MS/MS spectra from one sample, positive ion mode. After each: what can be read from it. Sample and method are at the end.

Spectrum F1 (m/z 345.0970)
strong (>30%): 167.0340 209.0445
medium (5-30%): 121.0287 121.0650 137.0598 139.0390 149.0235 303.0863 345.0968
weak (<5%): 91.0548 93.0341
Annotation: Ion formula C18H17O7+; adduct and structure open. Estimated probability 0.98. Collision energy 27.5.
Peaks: 91.0548 C7H7+; 93.0341 C6H5O+; 121.0287 C7H5O2+; 121.0650 C8H9O+; 137.0598 C8H9O2+; 139.0390 C7H7O3+; 149.0235 C8H5O3+; 167.0340 C8H7O4+; 209.0445 C10H9O5+; 303.0863 C16H15O6+; 345.0968 C18H17O7+ (precursor)

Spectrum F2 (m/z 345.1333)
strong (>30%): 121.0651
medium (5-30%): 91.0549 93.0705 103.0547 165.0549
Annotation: Ion formula C19H21O6+; adduct and structure open. Estimated probability 1.00. Collision energy 27.5.
Ranked candidates for C19H22O7 [M+H-H2O]+: C=CC1C(O)OC=C(C(=O)OC)C1CC(=O)OCCc1ccc(O)cc1 (30%); COC(=O)C1=COC(C)C(C=O)C1CC(=O)OCCc1ccc(O)cc1 (7%); COC(=O)CC1C(C(=O)OCCc2ccc(O)cc2)=COC(C)C1C=O (4%); something else (59%)
Peaks: 91.0549 C7H7+; 93.0705 C7H9+; 103.0547 C8H7+; 121.0651 C8H9O+; 165.0549 C9H9O3+

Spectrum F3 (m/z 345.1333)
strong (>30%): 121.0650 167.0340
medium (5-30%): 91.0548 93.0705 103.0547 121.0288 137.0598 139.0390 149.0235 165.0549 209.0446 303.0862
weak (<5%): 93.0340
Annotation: Ion formula C19H21O6+; adduct and structure open. Estimated probability 0.98. Collision energy 27.5.
Peaks: 91.0548 C7H7+; 93.0340 C6H5O+; 93.0705 C7H9+; 103.0547 C8H7+; 121.0288 C7H5O2+; 121.0650 C8H9O+; 137.0598 C8H9O2+; 139.0390 C7H7O3+; 149.0235 C8H5O3+; 165.0549 C9H9O3+; 167.0340 C8H7O4+; 209.0446 C10H9O5+; 303.0862 C16H15O6+

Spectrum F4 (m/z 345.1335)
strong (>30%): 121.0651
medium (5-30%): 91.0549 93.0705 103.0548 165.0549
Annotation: Ion formula C19H21O6+; adduct and structure open. Estimated probability 1.00. Collision energy 27.5.
Ranked candidates for C19H22O7 [M+H-H2O]+: C=CC1C(O)OC=C(C(=O)OC)C1CC(=O)OCCc1ccc(O)cc1 (30%); COC(=O)C1=COC(C)C(C=O)C1CC(=O)OCCc1ccc(O)cc1 (7%); COC(=O)CC1C(C(=O)OCCc2ccc(O)cc2)=COC(C)C1C=O (4%); something else (59%)
Peaks: 91.0549 C7H7+; 93.0705 C7H9+; 103.0548 C8H7+; 121.0651 C8H9O+; 165.0549 C9H9O3+

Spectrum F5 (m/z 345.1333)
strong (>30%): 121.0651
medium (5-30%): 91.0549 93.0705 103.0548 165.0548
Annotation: Ion formula C19H21O6+; adduct and structure open. Estimated probability 1.00. Collision energy 27.5.
Ranked candidates for C19H22O7 [M+H-H2O]+: C=CC1C(O)OC=C(C(=O)OC)C1CC(=O)OCCc1ccc(O)cc1 (30%); COC(=O)C1=COC(C)C(C=O)C1CC(=O)OCCc1ccc(O)cc1 (7%); COC(=O)CC1C(C(=O)OCCc2ccc(O)cc2)=COC(C)C1C=O (4%); something else (59%)
Peaks: 91.0549 C7H7+; 93.0705 C7H9+; 103.0548 C8H7+; 121.0651 C8H9O+; 165.0548 C9H9O3+

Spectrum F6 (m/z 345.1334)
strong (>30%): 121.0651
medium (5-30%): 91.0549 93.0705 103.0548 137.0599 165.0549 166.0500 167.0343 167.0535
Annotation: Ion formula C19H21O6+; adduct and structure open. Estimated probability 1.00. Collision energy 27.5.
Ranked candidates for C19H22O7 [M+H-H2O]+: C=CC1C(O)OC=C(C(=O)OC)C1CC(=O)OCCc1ccc(O)cc1 (30%); COC(=O)C1=COC(C)C(C=O)C1CC(=O)OCCc1ccc(O)cc1 (7%); COC(=O)CC1C(C(=O)OCCc2ccc(O)cc2)=COC(C)C1C=O (4%); something else (59%)
Peaks: 91.0549 C7H7+; 93.0705 C7H9+; 103.0548 C8H7+; 121.0651 C8H9O+; 137.0599 C8H9O2+; 165.0549 C9H9O3+; 167.0343 C8H7O4+

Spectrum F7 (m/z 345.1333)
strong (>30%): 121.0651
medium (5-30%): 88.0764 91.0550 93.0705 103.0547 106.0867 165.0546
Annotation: Ion formula C19H21O6+; adduct and structure open. Estimated probability 1.00. Collision energy 27.5.
Ranked candidates for C19H22O7 [M+H-H2O]+: C=CC1C(O)OC=C(C(=O)OC)C1CC(=O)OCCc1ccc(O)cc1 (30%); COC(=O)C1=COC(C)C(C=O)C1CC(=O)OCCc1ccc(O)cc1 (7%); COC(=O)CC1C(C(=O)OCCc2ccc(O)cc2)=COC(C)C1C=O (4%); something else (59%)
Peaks: 91.0550 C7H7+; 93.0705 C7H9+; 103.0547 C8H7+; 121.0651 C8H9O+; 165.0546 C9H9O3+

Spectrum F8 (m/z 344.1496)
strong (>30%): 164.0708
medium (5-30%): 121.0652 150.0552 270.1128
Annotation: Ion formula C19H22NO5+; adduct and structure open. Estimated probability 0.97. Collision energy 27.5.
Peaks: 121.0652 C8H9O+; 150.0552 C8H8NO2+; 164.0708 C9H10NO2+; 270.1128 C16H16NO3+

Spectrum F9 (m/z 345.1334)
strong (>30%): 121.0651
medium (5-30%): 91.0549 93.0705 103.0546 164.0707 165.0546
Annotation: Ion formula C19H21O6+; adduct and structure open. Estimated probability 1.00. Collision energy 27.5.
Ranked candidates for C19H22O7 [M+H-H2O]+: C=CC1C(O)OC=C(C(=O)OC)C1CC(=O)OCCc1ccc(O)cc1 (30%); COC(=O)C1=COC(C)C(C=O)C1CC(=O)OCCc1ccc(O)cc1 (7%); COC(=O)CC1C(C(=O)OCCc2ccc(O)cc2)=COC(C)C1C=O (4%); something else (59%)
Peaks: 91.0549 C7H7+; 93.0705 C7H9+; 103.0546 C8H7+; 121.0651 C8H9O+; 165.0546 C9H9O3+

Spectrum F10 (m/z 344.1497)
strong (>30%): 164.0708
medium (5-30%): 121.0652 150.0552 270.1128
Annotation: Ion formula C19H22NO5+; adduct and structure open. Estimated probability 0.97. Collision energy 27.5.
Peaks: 121.0652 C8H9O+; 150.0552 C8H8NO2+; 164.0708 C9H10NO2+; 270.1128 C16H16NO3+

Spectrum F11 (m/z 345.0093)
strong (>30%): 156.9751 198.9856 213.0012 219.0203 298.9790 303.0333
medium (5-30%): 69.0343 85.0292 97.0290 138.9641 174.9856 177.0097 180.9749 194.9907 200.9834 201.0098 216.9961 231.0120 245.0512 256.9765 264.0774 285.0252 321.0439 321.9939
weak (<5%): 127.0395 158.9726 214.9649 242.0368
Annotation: Not annotated. Collision energy 27.5.

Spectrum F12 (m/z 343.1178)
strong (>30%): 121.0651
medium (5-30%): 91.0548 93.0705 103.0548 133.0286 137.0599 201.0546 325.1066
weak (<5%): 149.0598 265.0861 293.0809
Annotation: Ion formula C19H19O6+; adduct and structure open. Estimated probability 1.00. Collision energy 27.5.
Peaks: 91.0548 C7H7+; 93.0705 C7H9+; 103.0548 C8H7+; 121.0651 C8H9O+; 133.0286 C8H5O2+; 137.0599 C8H9O2+; 149.0598 C9H9O2+; 201.0546 C12H9O3+; 265.0861 C17H13O3+; 293.0809 C18H13O4+

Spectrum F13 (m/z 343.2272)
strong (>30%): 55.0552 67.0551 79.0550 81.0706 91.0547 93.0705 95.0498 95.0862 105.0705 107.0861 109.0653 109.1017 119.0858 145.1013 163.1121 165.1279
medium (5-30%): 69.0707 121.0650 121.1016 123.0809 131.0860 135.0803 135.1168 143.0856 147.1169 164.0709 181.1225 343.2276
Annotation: Ion formula C22H31O3+; adduct and structure open. Estimated probability 1.00. Collision energy 27.5.
Peaks: 55.0552 C4H7+; 67.0551 C5H7+; 69.0707 C5H9+; 79.0550 C6H7+; 81.0706 C6H9+; 91.0547 C7H7+; 93.0705 C7H9+; 95.0498 C6H7O+; 95.0862 C7H11+; 105.0705 C8H9+; 107.0861 C8H11+; 109.0653 C7H9O+; 109.1017 C8H13+; 119.0858 C9H11+; 121.0650 C8H9O+; 121.1016 C9H13+; 123.0809 C8H11O+; 131.0860 C10H11+; 135.0803 C9H11O+; 135.1168 C10H15+; 143.0856 C11H11+; 145.1013 C11H13+; 147.1169 C11H15+; 163.1121 C11H15O+; 165.1279 C11H17O+; 181.1225 C11H17O2+; 343.2276 C22H31O3+ (precursor)

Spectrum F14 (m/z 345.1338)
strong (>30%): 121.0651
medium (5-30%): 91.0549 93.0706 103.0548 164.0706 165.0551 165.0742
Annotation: Ion formula C19H21O6+; adduct and structure open. Estimated probability 1.00. Collision energy 27.5.
Ranked candidates for C19H22O7 [M+H-H2O]+: C=CC1C(O)OC=C(C(=O)OC)C1CC(=O)OCCc1ccc(O)cc1 (30%); COC(=O)C1=COC(C)C(C=O)C1CC(=O)OCCc1ccc(O)cc1 (7%); COC(=O)CC1C(C(=O)OCCc2ccc(O)cc2)=COC(C)C1C=O (4%); something else (59%)
Peaks: 91.0549 C7H7+; 93.0706 C7H9+; 103.0548 C8H7+; 121.0651 C8H9O+; 165.0551 C9H9O3+

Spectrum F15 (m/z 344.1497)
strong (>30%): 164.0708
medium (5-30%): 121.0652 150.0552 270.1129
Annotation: Ion formula C19H22NO5+; adduct and structure open. Estimated probability 0.97. Collision energy 27.5.
Peaks: 121.0652 C8H9O+; 150.0552 C8H8NO2+; 164.0708 C9H10NO2+; 270.1129 C16H16NO3+

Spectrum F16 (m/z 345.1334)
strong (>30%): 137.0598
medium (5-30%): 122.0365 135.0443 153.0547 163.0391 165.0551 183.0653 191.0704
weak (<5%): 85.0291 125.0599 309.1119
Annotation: Ion formula C19H21O6+; adduct and structure open. Estimated probability 0.99. Collision energy 27.5.
Peaks: 85.0291 C4H5O2+; 125.0599 C7H9O2+; 135.0443 C8H7O2+; 137.0598 C8H9O2+; 153.0547 C8H9O3+; 163.0391 C9H7O3+; 165.0551 C9H9O3+; 183.0653 C9H11O4+; 191.0704 C11H11O3+; 309.1119 C19H17O4+

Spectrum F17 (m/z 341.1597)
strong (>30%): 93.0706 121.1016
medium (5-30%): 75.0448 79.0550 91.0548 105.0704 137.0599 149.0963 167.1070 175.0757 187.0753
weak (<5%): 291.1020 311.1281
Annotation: Ion formula C17H25O7+; adduct and structure open. Estimated probability 0.98. Collision energy 27.5.
Peaks: 75.0448 C3H7O2+; 79.0550 C6H7+; 91.0548 C7H7+; 93.0706 C7H9+; 105.0704 C8H9+; 121.1016 C9H13+; 137.0599 C8H9O2+; 149.0963 C10H13O+; 167.1070 C10H15O2+; 175.0757 C11H11O2+; 187.0753 C12H11O2+

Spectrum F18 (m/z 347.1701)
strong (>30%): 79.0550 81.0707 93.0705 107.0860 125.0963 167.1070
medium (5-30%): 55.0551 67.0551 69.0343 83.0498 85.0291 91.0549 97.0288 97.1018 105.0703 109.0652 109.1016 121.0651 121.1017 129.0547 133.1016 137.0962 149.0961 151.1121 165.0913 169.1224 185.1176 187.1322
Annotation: Ion formula C16H27O8+; adduct and structure open. Estimated probability 1.00. Collision energy 27.5.
Peaks: 55.0551 C4H7+; 67.0551 C5H7+; 69.0343 C4H5O+; 79.0550 C6H7+; 81.0707 C6H9+; 83.0498 C5H7O+; 85.0291 C4H5O2+; 91.0549 C7H7+; 93.0705 C7H9+; 97.0288 C5H5O2+; 97.1018 C7H13+; 105.0703 C8H9+; 107.0860 C8H11+; 109.0652 C7H9O+; 109.1016 C8H13+; 121.0651 C8H9O+; 121.1017 C9H13+; 125.0963 C8H13O+; 129.0547 C6H9O3+; 133.1016 C10H13+; 137.0962 C9H13O+; 149.0961 C10H13O+; 151.1121 C10H15O+; 165.0913 C10H13O2+; 167.1070 C10H15O2+; 169.1224 C10H17O2+; 185.1176 C10H17O3+

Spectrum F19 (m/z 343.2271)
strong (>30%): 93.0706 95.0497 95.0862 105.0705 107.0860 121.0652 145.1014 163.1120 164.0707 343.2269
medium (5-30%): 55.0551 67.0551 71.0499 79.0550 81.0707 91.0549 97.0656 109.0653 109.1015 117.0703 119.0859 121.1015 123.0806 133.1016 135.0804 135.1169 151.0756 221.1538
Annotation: Ion formula C22H31O3+; adduct and structure open. Estimated probability 1.00. Collision energy 27.5.
Peaks: 55.0551 C4H7+; 67.0551 C5H7+; 71.0499 C4H7O+; 79.0550 C6H7+; 81.0707 C6H9+; 91.0549 C7H7+; 93.0706 C7H9+; 95.0497 C6H7O+; 95.0862 C7H11+; 97.0656 C6H9O+; 105.0705 C8H9+; 107.0860 C8H11+; 109.0653 C7H9O+; 109.1015 C8H13+; 117.0703 C9H9+; 119.0859 C9H11+; 121.0652 C8H9O+; 121.1015 C9H13+; 123.0806 C8H11O+; 133.1016 C10H13+; 135.0804 C9H11O+; 135.1169 C10H15+; 145.1014 C11H13+; 151.0756 C9H11O2+; 163.1120 C11H15O+; 221.1538 C14H21O2+; 343.2269 C22H31O3+ (precursor)

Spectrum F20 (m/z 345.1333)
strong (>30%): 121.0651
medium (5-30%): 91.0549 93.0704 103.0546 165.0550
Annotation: Ion formula C19H21O6+; adduct and structure open. Estimated probability 1.00. Collision energy 27.5.
Ranked candidates for C19H22O7 [M+H-H2O]+: C=CC1C(O)OC=C(C(=O)OC)C1CC(=O)OCCc1ccc(O)cc1 (30%); COC(=O)C1=COC(C)C(C=O)C1CC(=O)OCCc1ccc(O)cc1 (7%); COC(=O)CC1C(C(=O)OCCc2ccc(O)cc2)=COC(C)C1C=O (4%); something else (59%)
Peaks: 91.0549 C7H7+; 93.0704 C7H9+; 103.0546 C8H7+; 121.0651 C8H9O+; 165.0550 C9H9O3+

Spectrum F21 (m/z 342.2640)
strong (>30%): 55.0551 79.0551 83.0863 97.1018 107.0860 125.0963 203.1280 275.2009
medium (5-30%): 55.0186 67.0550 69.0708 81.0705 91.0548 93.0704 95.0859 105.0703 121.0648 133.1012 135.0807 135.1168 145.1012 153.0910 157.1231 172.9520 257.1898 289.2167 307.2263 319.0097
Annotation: C19H36NO4+; most likely C19H32O4 as [M+NH4]+. No structure assigned. Estimated probability 0.94. Collision energy 27.5.
Peaks: 55.0186 C3H3O+; 55.0551 C4H7+; 67.0550 C5H7+; 69.0708 C5H9+; 79.0551 C6H7+; 81.0705 C6H9+; 83.0863 C6H11+; 91.0548 C7H7+; 93.0704 C7H9+; 95.0859 C7H11+; 97.1018 C7H13+; 105.0703 C8H9+; 107.0860 C8H11+; 121.0648 C8H9O+; 125.0963 C8H13O+; 133.1012 C10H13+; 135.0807 C9H11O+; 135.1168 C10H15+; 145.1012 C11H13+; 153.0910 C9H13O2+; 157.1231 C9H17O2+; 203.1280 C10H19O4+; 257.1898 C18H25O+; 275.2009 C18H27O2+; 289.2167 C19H29O2+

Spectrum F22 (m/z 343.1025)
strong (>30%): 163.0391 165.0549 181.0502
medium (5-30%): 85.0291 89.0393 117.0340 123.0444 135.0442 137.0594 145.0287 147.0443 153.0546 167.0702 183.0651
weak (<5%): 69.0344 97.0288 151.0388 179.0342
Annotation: C15H19O9+; most likely C15H18O9 as [M+H]+. No structure assigned. Estimated probability 0.94. Collision energy 27.5.
Peaks: 69.0344 C4H5O+; 85.0291 C4H5O2+; 89.0393 C7H5+; 97.0288 C5H5O2+; 117.0340 C8H5O+; 123.0444 C7H7O2+; 135.0442 C8H7O2+; 137.0594 C8H9O2+; 145.0287 C9H5O2+; 147.0443 C9H7O2+; 151.0388 C8H7O3+; 153.0546 C8H9O3+; 163.0391 C9H7O3+; 165.0549 C9H9O3+; 167.0702 C9H11O3+; 179.0342 C9H7O4+; 181.0502 C9H9O4+; 183.0651 C9H11O4+

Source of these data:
Organism listed for the study: Osmanthus fragrans
Instrument: Q Exactive
Data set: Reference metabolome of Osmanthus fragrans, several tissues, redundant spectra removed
